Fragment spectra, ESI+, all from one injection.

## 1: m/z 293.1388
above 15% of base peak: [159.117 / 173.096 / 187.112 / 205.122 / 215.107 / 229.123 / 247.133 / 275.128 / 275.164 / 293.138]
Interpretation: The ion is C16H21O5+. Elutes at 4.6 min.
Peaks: m/z 159.117 C12H15+ (C4H6O5 lost) | m/z 173.096 C12H13O+ (C4H8O4 lost) | m/z 187.112 C13H15O+ (C3H6O4 lost) | m/z 205.122 C13H17O2+ (C3H4O3 lost) | m/z 215.107 C14H15O2+ (C2H6O3 lost) | m/z 229.123 C15H17O2+ (CH2O2 + H2O lost) | m/z 247.133 C15H19O3+ (CH2O2 lost) | m/z 275.128 C16H19O4+ (H2O lost) | m/z 293.138 C16H21O5+ (precursor)

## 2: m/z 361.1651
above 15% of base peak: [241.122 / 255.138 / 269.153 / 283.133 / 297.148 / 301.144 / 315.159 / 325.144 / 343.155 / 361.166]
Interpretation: The ion is C20H25O6+. May be an in-source fragment. Elutes at 4.0 min.
Peaks: m/z 241.122 C16H17O2+ (C4H8O4 lost) | m/z 255.138 C17H19O2+ (C3H6O4 lost) | m/z 269.153 C18H21O2+ (C2H4O4 lost) | m/z 283.133 C18H19O3+ (C2H6O3 lost) | m/z 297.148 C19H21O3+ (CH2O2 + H2O lost) | m/z 301.144 C18H21O4+ (C2H4O2 lost) | m/z 315.159 C19H23O4+ (CH2O2 lost) | m/z 325.144 C20H21O4+ (2 H2O lost) | m/z 343.155 C20H23O5+ (H2O lost) | m/z 361.166 C20H25O6+ (precursor)

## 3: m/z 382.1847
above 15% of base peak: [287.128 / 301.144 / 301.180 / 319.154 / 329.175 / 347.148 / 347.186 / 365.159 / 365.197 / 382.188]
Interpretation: C19H28NO7+; most likely C19H24O7 as [M+NH4]+. No structure assigned. Elutes at 4.5 min.
Peaks: m/z 287.128 C17H19O4+ (C2H9NO3 lost) | m/z 301.144 C18H21O4+ (CH7NO3 lost) | m/z 319.154 C18H23O5+ (CH5NO2 lost) | m/z 347.148 C19H23O6+ (H2O + NH3 lost) | m/z 365.159 C19H25O7+ (NH3 lost) | m/z 382.188 C19H28NO7+ (precursor)

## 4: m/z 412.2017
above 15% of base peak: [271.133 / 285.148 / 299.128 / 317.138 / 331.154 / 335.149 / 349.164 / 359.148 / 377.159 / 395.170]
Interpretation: Not annotated. Elutes at 4.3 min.

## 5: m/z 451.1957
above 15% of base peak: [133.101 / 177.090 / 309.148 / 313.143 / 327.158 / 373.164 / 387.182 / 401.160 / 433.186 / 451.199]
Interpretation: The ion is C23H31O9+. Elutes at 4.5 min.
Peaks: m/z 133.101 C10H13+ | m/z 177.090 C11H13O2+ | m/z 309.148 C20H21O3+ (C3H10O6 lost) | m/z 313.143 C19H21O4+ (C4H10O5 lost) | m/z 327.158 C20H23O4+ (C3H8O5 lost) | m/z 373.164 C21H25O6+ (C2H6O3 lost) | m/z 387.182 C22H27O6+ (CH2O2 + H2O lost) | m/z 401.160 C22H25O7+ (CH6O2 lost) | m/z 433.186 C23H29O8+ (H2O lost) | m/z 451.199 C23H31O9+ (precursor)

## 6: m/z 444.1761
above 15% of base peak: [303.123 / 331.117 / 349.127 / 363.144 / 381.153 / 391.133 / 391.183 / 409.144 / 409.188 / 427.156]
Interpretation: No annotation. Elutes at 3.9 min.

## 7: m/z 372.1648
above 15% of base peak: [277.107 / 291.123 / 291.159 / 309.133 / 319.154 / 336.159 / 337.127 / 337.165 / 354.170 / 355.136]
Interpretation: C17H26NO8+; most likely C17H22O8 as [M+NH4]+. No structure assigned. Elutes at 4.0 min.
Peaks: m/z 277.107 C15H17O5+ (C2H9NO3 lost) | m/z 291.123 C16H19O5+ (CH7NO3 lost) | m/z 309.133 C16H21O6+ (CH5NO2 lost) | m/z 337.127 C17H21O7+ (H2O + NH3 lost)

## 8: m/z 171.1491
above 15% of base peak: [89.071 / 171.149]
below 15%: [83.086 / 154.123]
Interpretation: C9H19N2O+; most likely C9H18N2O as [M+H]+. No structure assigned. Elutes at 4.0 min.
Ranked candidates for C9H18N2O [M+H]+: 2-amino-N-cyclohexylpropanamide, CC(N)C(=O)NC1CCCCC1 9% | 3-amino-N-cyclohexylpropanamide, NCCC(=O)NC1CCCCC1 5% | 3-(cyclohexylamino)propanamide, NC(=O)CCNC1CCCCC1 4% | none of these 82%
Peaks: m/z 83.086 C6H11+ (C3H8N2O lost) | m/z 89.071 C3H9N2O+ (C6H10 lost) | m/z 154.123 C9H16NO+ (NH3 lost) | m/z 171.149 C9H19N2O+ (precursor)

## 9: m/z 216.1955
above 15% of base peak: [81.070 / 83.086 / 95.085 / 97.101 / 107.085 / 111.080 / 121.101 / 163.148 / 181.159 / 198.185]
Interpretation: The ion is C12H26NO2+. Elutes at 4.5 min.
Peaks: m/z 81.070 C6H9+ (C6H17NO2 lost) | m/z 83.086 C6H11+ (C6H15NO2 lost) | m/z 95.085 C7H11+ (C5H15NO2 lost) | m/z 97.101 C7H13+ (C5H13NO2 lost) | m/z 107.085 C8H11+ (C4H15NO2 lost) | m/z 111.080 C7H11O+ (C5H15NO lost) | m/z 121.101 C9H13+ (C3H13NO2 lost) | m/z 163.148 C12H19+ (2 H2O + NH3 lost) | m/z 181.159 C12H21O+ (H2O + NH3 lost) | m/z 198.185 C12H24NO+ (H2O lost)

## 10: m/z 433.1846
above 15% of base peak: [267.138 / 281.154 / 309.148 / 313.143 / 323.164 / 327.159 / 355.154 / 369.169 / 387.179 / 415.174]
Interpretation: Unknown. Elutes at 4.4 min.

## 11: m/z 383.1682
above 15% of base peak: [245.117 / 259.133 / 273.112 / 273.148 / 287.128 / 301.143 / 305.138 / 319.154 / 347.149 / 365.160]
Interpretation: C19H27O8+; most likely C19H26O8 as [M+H]+. No structure assigned. Elutes at 4.0 min.
Peaks: m/z 245.117 C15H17O3+ (C4H10O5 lost) | m/z 259.133 C16H19O3+ (C3H8O5 lost) | m/z 273.112 C16H17O4+ (C3H10O4 lost) | m/z 273.148 C17H21O3+ (C2H6O5 lost) | m/z 287.128 C17H19O4+ (C2H8O4 lost) | m/z 301.143 C18H21O4+ (CH6O4 lost) | m/z 305.138 C17H21O5+ (C2H6O3 lost) | m/z 319.154 C18H23O5+ (CH2O2 + H2O lost) | m/z 347.149 C19H23O6+ (2 H2O lost) | m/z 365.160 C19H25O7+ (H2O lost)

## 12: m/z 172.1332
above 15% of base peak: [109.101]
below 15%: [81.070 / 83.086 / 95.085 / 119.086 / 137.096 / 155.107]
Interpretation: C9H18NO2+; most likely C9H14O2 as [M+NH4]+. No structure assigned. Elutes at 4.1 min.
Peaks: m/z 81.070 C6H9+ (C3H9NO2 lost) | m/z 83.086 C6H11+ (C3H7NO2 lost) | m/z 95.085 C7H11+ (C2H7NO2 lost) | m/z 109.101 C8H13+ (CH5NO2 lost) | m/z 119.086 C9H11+ (2 H2O + NH3 lost) | m/z 137.096 C9H13O+ (H2O + NH3 lost) | m/z 155.107 C9H15O2+ (NH3 lost)

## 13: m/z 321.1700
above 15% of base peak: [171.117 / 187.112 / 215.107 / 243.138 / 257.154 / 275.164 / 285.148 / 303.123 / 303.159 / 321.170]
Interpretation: The ion is C18H25O5+. Elutes at 4.4 min.
Peaks: m/z 171.117 C13H15+ (C5H10O5 lost) | m/z 187.112 C13H15O+ (C5H10O4 lost) | m/z 215.107 C14H15O2+ (C4H10O3 lost) | m/z 243.138 C16H19O2+ (C2H6O3 lost) | m/z 257.154 C17H21O2+ (CH2O2 + H2O lost) | m/z 275.164 C17H23O3+ (CH2O2 lost) | m/z 285.148 C18H21O3+ (2 H2O lost) | m/z 303.159 C18H23O4+ (H2O lost) | m/z 321.170 C18H25O5+ (precursor)

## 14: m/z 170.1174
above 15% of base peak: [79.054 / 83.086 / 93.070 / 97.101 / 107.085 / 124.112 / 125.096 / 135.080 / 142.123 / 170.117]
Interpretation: The ion is C9H16NO2+. May be an in-source fragment. Elutes at 4.0 min.
Peaks: m/z 79.054 C6H7+ (C3H9NO2 lost) | m/z 83.086 C6H11+ (C3H5NO2 lost) | m/z 93.070 C7H9+ (C2H7NO2 lost) | m/z 97.101 C7H13+ (C2H3NO2 lost) | m/z 107.085 C8H11+ (CH5NO2 lost) | m/z 124.112 C8H14N+ (CH2O2 lost) | m/z 125.096 C8H13O+ (CH3NO lost) | m/z 135.080 C9H11O+ (H2O + NH3 lost) | m/z 142.123 C8H16NO+ (CO lost) | m/z 170.117 C9H16NO2+ (precursor)

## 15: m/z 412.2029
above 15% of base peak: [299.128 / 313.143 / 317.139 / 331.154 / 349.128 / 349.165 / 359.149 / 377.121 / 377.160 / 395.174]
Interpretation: Unassigned. Elutes at 3.9 min.

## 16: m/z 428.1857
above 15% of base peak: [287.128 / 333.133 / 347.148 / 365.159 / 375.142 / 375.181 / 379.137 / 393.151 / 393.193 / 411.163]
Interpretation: Not annotated. Elutes at 4.2 min.

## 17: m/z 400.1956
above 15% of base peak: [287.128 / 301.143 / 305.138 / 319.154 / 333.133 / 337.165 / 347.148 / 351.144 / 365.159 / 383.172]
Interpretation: C19H30NO8+; most likely C19H26O8 as [M+NH4]+. No structure assigned. Elutes at 4.2 min.
Peaks: m/z 287.128 C17H19O4+ (C2H11NO4 lost) | m/z 301.143 C18H21O4+ (CH9NO4 lost) | m/z 305.138 C17H21O5+ (C2H9NO3 lost) | m/z 319.154 C18H23O5+ (CH7NO3 lost) | m/z 333.133 C18H21O6+ (CH9NO2 lost) | m/z 337.165 C18H25O6+ (CH5NO2 lost) | m/z 347.148 C19H23O6+ (2 H2O + NH3 lost) | m/z 351.144 C18H23O7+ (CH7NO lost) | m/z 365.159 C19H25O7+ (H2O + NH3 lost) | m/z 383.172 C19H27O8+ (NH3 lost)

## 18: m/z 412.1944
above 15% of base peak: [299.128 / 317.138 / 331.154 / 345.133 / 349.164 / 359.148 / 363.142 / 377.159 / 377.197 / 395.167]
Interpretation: C20H30NO8+; most likely C20H26O8 as [M+NH4]+. No structure assigned. Elutes at 4.6 min.
Peaks: m/z 299.128 C18H19O4+ (C2H11NO4 lost) | m/z 317.138 C18H21O5+ (C2H9NO3 lost) | m/z 331.154 C19H23O5+ (CH7NO3 lost) | m/z 345.133 C19H21O6+ (CH9NO2 lost) | m/z 349.164 C19H25O6+ (CH5NO2 lost) | m/z 359.148 C20H23O6+ (2 H2O + NH3 lost) | m/z 363.142 C19H23O7+ (CH7NO lost) | m/z 377.159 C20H25O7+ (H2O + NH3 lost)

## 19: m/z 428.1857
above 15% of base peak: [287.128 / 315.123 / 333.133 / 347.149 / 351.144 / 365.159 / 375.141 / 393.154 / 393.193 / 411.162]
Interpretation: Unassigned. Elutes at 4.1 min.

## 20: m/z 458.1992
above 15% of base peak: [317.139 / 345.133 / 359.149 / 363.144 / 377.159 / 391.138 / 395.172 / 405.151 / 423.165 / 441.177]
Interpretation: C21H32NO10+; most likely C21H28O10 as [M+NH4]+. No structure assigned. Elutes at 4.0 min.
Peaks: m/z 317.139 C18H21O5+ (C3H11NO5 lost) | m/z 345.133 C19H21O6+ (C2H11NO4 lost) | m/z 359.149 C20H23O6+ (CH9NO4 lost) | m/z 363.144 C19H23O7+ (C2H9NO3 lost) | m/z 377.159 C20H25O7+ (CH7NO3 lost) | m/z 391.138 C20H23O8+ (CH9NO2 lost) | m/z 395.172 C20H27O8+ (CH5NO2 lost) | m/z 423.165 C21H27O9+ (H2O + NH3 lost) | m/z 441.177 C21H29O10+ (NH3 lost)

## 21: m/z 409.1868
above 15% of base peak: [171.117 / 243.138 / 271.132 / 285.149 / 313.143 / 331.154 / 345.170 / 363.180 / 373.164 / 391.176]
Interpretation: C21H29O8+; most likely C21H28O8 as [M+H]+. No structure assigned. Elutes at 4.5 min.
Peaks: m/z 171.117 C13H15+ | m/z 243.138 C16H19O2+ (C5H10O6 lost) | m/z 271.132 C17H19O3+ (C4H10O5 lost) | m/z 285.149 C18H21O3+ (C3H8O5 lost) | m/z 313.143 C19H21O4+ (C2H8O4 lost) | m/z 331.154 C19H23O5+ (C2H6O3 lost) | m/z 345.170 C20H25O5+ (CH2O2 + H2O lost) | m/z 363.180 C20H27O6+ (CH2O2 lost) | m/z 373.164 C21H25O6+ (2 H2O lost) | m/z 391.176 C21H27O7+ (H2O lost)

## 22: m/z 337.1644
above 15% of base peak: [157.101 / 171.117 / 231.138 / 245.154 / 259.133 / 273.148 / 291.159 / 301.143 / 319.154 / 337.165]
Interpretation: The ion is C18H25O6+. Elutes at 4.4 min.
Peaks: m/z 157.101 C12H13+ (C6H12O6 lost) | m/z 171.117 C13H15+ (C5H10O6 lost) | m/z 231.138 C15H19O2+ (C3H6O4 lost) | m/z 245.154 C16H21O2+ (C2H4O4 lost) | m/z 259.133 C16H19O3+ (C2H6O3 lost) | m/z 273.148 C17H21O3+ (CH2O2 + H2O lost) | m/z 291.159 C17H23O4+ (CH2O2 lost) | m/z 301.143 C18H21O4+ (2 H2O lost) | m/z 319.154 C18H23O5+ (H2O lost) | m/z 337.165 C18H25O6+ (precursor)

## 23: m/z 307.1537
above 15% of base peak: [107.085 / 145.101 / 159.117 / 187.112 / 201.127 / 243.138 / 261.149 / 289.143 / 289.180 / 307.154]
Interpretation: The ion is C17H23O5+. Elutes at 4.5 min.
Peaks: m/z 107.085 C8H11+ | m/z 145.101 C11H13+ (C6H10O5 lost) | m/z 159.117 C12H15+ (C5H8O5 lost) | m/z 187.112 C13H15O+ (C4H8O4 lost) | m/z 201.127 C14H17O+ (C3H6O4 lost) | m/z 243.138 C16H19O2+ (CH2O2 + H2O lost) | m/z 261.149 C16H21O3+ (CH2O2 lost) | m/z 289.143 C17H21O4+ (H2O lost) | m/z 307.154 C17H23O5+ (precursor)

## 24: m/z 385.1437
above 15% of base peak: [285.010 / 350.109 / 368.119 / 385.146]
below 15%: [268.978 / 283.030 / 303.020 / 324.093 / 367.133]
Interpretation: No confident match or formula. Elutes at 4.1 min.

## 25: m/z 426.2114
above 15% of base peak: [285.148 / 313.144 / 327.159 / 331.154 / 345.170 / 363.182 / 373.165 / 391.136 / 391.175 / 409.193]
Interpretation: C21H32NO8+; most likely C21H28O8 as [M+NH4]+. No structure assigned. Elutes at 4.3 min.
Peaks: m/z 285.148 C18H21O3+ (C3H11NO5 lost) | m/z 313.144 C19H21O4+ (C2H11NO4 lost) | m/z 327.159 C20H23O4+ (CH9NO4 lost) | m/z 331.154 C19H23O5+ (C2H9NO3 lost) | m/z 345.170 C20H25O5+ (CH7NO3 lost) | m/z 363.182 C20H27O6+ (CH5NO2 lost) | m/z 373.165 C21H25O6+ (2 H2O + NH3 lost) | m/z 391.175 C21H27O7+ (H2O + NH3 lost)

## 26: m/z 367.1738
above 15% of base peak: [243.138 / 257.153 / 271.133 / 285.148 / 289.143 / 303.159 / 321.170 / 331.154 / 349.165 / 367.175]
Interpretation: The ion is C19H27O7+. Elutes at 4.4 min.
Peaks: m/z 243.138 C16H19O2+ (C3H8O5 lost) | m/z 257.153 C17H21O2+ (C2H6O5 lost) | m/z 271.133 C17H19O3+ (C2H8O4 lost) | m/z 285.148 C18H21O3+ (CH6O4 lost) | m/z 289.143 C17H21O4+ (C2H6O3 lost) | m/z 303.159 C18H23O4+ (CH2O2 + H2O lost) | m/z 321.170 C18H25O5+ (CH2O2 lost) | m/z 331.154 C19H23O5+ (2 H2O lost) | m/z 349.165 C19H25O6+ (H2O lost) | m/z 367.175 C19H27O7+ (precursor)

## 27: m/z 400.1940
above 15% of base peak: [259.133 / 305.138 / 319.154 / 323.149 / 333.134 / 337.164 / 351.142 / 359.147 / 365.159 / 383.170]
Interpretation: C19H30NO8+; most likely C19H26O8 as [M+NH4]+. No structure assigned. Elutes at 4.6 min.
Peaks: m/z 259.133 C16H19O3+ (C3H11NO5 lost) | m/z 305.138 C17H21O5+ (C2H9NO3 lost) | m/z 319.154 C18H23O5+ (CH7NO3 lost) | m/z 323.149 C17H23O6+ (C2H7NO2 lost) | m/z 333.134 C18H21O6+ (CH9NO2 lost) | m/z 337.164 C18H25O6+ (CH5NO2 lost) | m/z 351.142 C18H23O7+ (CH7NO lost) | m/z 365.159 C19H25O7+ (H2O + NH3 lost) | m/z 383.170 C19H27O8+ (NH3 lost)

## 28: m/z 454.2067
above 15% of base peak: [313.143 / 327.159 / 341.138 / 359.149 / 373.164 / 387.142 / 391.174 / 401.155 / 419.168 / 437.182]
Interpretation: C22H32NO9+; most likely C22H28O9 as [M+NH4]+. No structure assigned. Elutes at 4.3 min.
Peaks: m/z 313.143 C19H21O4+ (C3H11NO5 lost) | m/z 327.159 C20H23O4+ (C2H9NO5 lost) | m/z 341.138 C20H21O5+ (C2H11NO4 lost) | m/z 359.149 C20H23O6+ (C2H9NO3 lost) | m/z 373.164 C21H25O6+ (CH7NO3 lost) | m/z 387.142 C21H23O7+ (CH9NO2 lost) | m/z 391.174 C21H27O7+ (CH5NO2 lost) | m/z 419.168 C22H27O8+ (H2O + NH3 lost) | m/z 437.182 C22H29O9+ (NH3 lost)

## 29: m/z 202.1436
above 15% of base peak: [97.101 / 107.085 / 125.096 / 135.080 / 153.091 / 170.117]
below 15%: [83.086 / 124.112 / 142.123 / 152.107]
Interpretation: C10H20NO3+; most likely C10H19NO3 as [M+H]+. No structure assigned. Elutes at 4.0 min.
Ranked candidates for C10H19NO3 [M+H]+: methyl 9-amino-9-oxononanoate, COC(=O)CCCCCCCC(N)=O 42% | 10-amino-10-oxodecanoic acid, NC(=O)CCCCCCCCC(=O)O 3% | 8-amino-3,6-dimethyl-8-oxooctanoic acid, CC(CCC(C)CC(=O)O)CC(N)=O 3% | none of these 52%
Peaks: m/z 83.086 C6H11+ (C4H9NO3 lost) | m/z 97.101 C7H13+ (C3H7NO3 lost) | m/z 107.085 C8H11+ (C2H9NO3 lost) | m/z 124.112 C8H14N+ (C2H6O3 lost) | m/z 125.096 C8H13O+ (C2H7NO2 lost) | m/z 135.080 C9H11O+ (CH9NO2 lost) | m/z 142.123 C8H16NO+ (C2H4O2 lost) | m/z 152.107 C9H14NO+ (CH6O2 lost) | m/z 153.091 C9H13O2+ (CH7NO lost) | m/z 170.117 C9H16NO2+ (CH4O lost)

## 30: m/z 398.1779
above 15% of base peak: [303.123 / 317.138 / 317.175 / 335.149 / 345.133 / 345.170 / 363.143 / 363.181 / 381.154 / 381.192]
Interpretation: C19H28NO8+; most likely C19H24O8 as [M+NH4]+. No structure assigned. Elutes at 4.2 min.
Peaks: m/z 303.123 C17H19O5+ (C2H9NO3 lost) | m/z 317.138 C18H21O5+ (CH7NO3 lost) | m/z 335.149 C18H23O6+ (CH5NO2 lost) | m/z 345.133 C19H21O6+ (2 H2O + NH3 lost) | m/z 363.143 C19H23O7+ (H2O + NH3 lost) | m/z 381.154 C19H25O8+ (NH3 lost)

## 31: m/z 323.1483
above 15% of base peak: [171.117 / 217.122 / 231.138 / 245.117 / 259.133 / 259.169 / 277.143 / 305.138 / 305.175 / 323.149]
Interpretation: The ion is C17H23O6+. Possibly an in-source product of scan 27. Elutes at 4.6 min.
Peaks: m/z 171.117 C13H15+ (C4H8O6 lost) | m/z 217.122 C14H17O2+ (C3H6O4 lost) | m/z 231.138 C15H19O2+ (C2H4O4 lost) | m/z 245.117 C15H17O3+ (C2H6O3 lost) | m/z 259.133 C16H19O3+ (CH2O2 + H2O lost) | m/z 277.143 C16H21O4+ (CH2O2 lost) | m/z 305.138 C17H21O5+ (H2O lost) | m/z 323.149 C17H23O6+ (precursor)

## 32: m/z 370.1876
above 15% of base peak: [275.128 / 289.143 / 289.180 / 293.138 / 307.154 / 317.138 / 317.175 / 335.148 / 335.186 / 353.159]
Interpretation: C18H28NO7+; most likely C18H24O7 as [M+NH4]+. No structure assigned. Elutes at 4.5 min.
Peaks: m/z 275.128 C16H19O4+ (C2H9NO3 lost) | m/z 289.143 C17H21O4+ (CH7NO3 lost) | m/z 293.138 C16H21O5+ (C2H7NO2 lost) | m/z 307.154 C17H23O5+ (CH5NO2 lost) | m/z 317.138 C18H21O5+ (2 H2O + NH3 lost) | m/z 335.148 C18H23O6+ (H2O + NH3 lost) | m/z 353.159 C18H25O7+ (NH3 lost)

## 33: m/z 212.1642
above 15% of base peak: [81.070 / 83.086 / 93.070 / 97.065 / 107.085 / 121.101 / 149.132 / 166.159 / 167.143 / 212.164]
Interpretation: The ion is C12H22NO2+. Elutes at 4.4 min.
Peaks: m/z 81.070 C6H9+ (C6H13NO2 lost) | m/z 83.086 C6H11+ (C6H11NO2 lost) | m/z 93.070 C7H9+ (C5H13NO2 lost) | m/z 97.065 C6H9O+ (C6H13NO lost) | m/z 107.085 C8H11+ (C4H11NO2 lost) | m/z 121.101 C9H13+ (C3H9NO2 lost) | m/z 149.132 C11H17+ (CH5NO2 lost) | m/z 166.159 C11H20N+ (CH2O2 lost) | m/z 167.143 C11H19O+ (CH3NO lost) | m/z 212.164 C12H22NO2+ (precursor)

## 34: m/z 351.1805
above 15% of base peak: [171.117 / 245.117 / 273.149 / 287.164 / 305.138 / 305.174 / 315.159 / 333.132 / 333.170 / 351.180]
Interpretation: C19H27O6+; most likely C19H26O6 as [M+H]+. No structure assigned. Elutes at 4.5 min.
Peaks: m/z 171.117 C13H15+ (C6H12O6 lost) | m/z 245.117 C15H17O3+ (C4H10O3 lost) | m/z 273.149 C17H21O3+ (C2H6O3 lost) | m/z 287.164 C18H23O3+ (CH2O2 + H2O lost) | m/z 305.138 C17H21O5+ (C2H6O lost) | m/z 305.174 C18H25O4+ (CH2O2 lost) | m/z 315.159 C19H23O4+ (2 H2O lost) | m/z 333.170 C19H25O5+ (H2O lost) | m/z 351.180 C19H27O6+ (precursor)

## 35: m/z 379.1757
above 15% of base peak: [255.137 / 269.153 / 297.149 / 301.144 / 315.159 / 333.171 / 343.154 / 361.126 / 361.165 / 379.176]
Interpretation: The ion is C20H27O7+. Elutes at 4.1 min.
Peaks: m/z 255.137 C17H19O2+ (C3H8O5 lost) | m/z 269.153 C18H21O2+ (C2H6O5 lost) | m/z 297.149 C19H21O3+ (CH6O4 lost) | m/z 301.144 C18H21O4+ (C2H6O3 lost) | m/z 315.159 C19H23O4+ (CH2O2 + H2O lost) | m/z 333.171 C19H25O5+ (CH2O2 lost) | m/z 343.154 C20H23O5+ (2 H2O lost) | m/z 361.165 C20H25O6+ (H2O lost) | m/z 379.176 C20H27O7+ (precursor)

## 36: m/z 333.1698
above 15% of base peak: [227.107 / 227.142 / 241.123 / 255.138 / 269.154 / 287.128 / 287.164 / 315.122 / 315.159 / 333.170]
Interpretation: The ion is C19H25O5+. Elutes at 4.3 min.
Peaks: m/z 227.107 C15H15O2+ (C4H10O3 lost) | m/z 227.142 C16H19O+ (C3H6O4 lost) | m/z 241.123 C16H17O2+ (C3H8O3 lost) | m/z 255.138 C17H19O2+ (C2H6O3 lost) | m/z 269.154 C18H21O2+ (CH2O2 + H2O lost) | m/z 287.128 C17H19O4+ (C2H6O lost) | m/z 287.164 C18H23O3+ (CH2O2 lost) | m/z 315.159 C19H23O4+ (H2O lost) | m/z 333.170 C19H25O5+ (precursor)

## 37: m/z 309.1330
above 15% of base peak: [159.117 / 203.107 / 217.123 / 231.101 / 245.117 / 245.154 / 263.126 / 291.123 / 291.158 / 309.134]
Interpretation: C16H21O6+; most likely C16H20O6 as [M+H]+. No structure assigned. Elutes at 4.2 min.
Peaks: m/z 159.117 C12H15+ (C4H6O6 lost) | m/z 203.107 C13H15O2+ (C3H6O4 lost) | m/z 217.123 C14H17O2+ (C2H4O4 lost) | m/z 231.101 C14H15O3+ (C2H6O3 lost) | m/z 245.117 C15H17O3+ (CH2O2 + H2O lost) | m/z 291.123 C16H19O5+ (H2O lost) | m/z 309.134 C16H21O6+ (precursor)

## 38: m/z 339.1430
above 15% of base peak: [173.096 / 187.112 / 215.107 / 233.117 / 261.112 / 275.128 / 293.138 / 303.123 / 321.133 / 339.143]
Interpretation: The ion is C17H23O7+. Elutes at 3.9 min.
Peaks: m/z 173.096 C12H13O+ (C5H10O6 lost) | m/z 187.112 C13H15O+ (C4H8O6 lost) | m/z 215.107 C14H15O2+ (C3H8O5 lost) | m/z 233.117 C14H17O3+ (C3H6O4 lost) | m/z 261.112 C15H17O4+ (C2H6O3 lost) | m/z 275.128 C16H19O4+ (CH2O2 + H2O lost) | m/z 293.138 C16H21O5+ (CH2O2 lost) | m/z 303.123 C17H19O5+ (2 H2O lost) | m/z 321.133 C17H21O6+ (H2O lost) | m/z 339.143 C17H23O7+ (precursor)

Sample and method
Source given for the study: environmental samples
Mass spectrometer: Q Exactive
This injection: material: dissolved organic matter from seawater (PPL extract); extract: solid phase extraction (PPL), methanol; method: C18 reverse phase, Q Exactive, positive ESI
Dataset: Lab ETNP 2017 and 2018
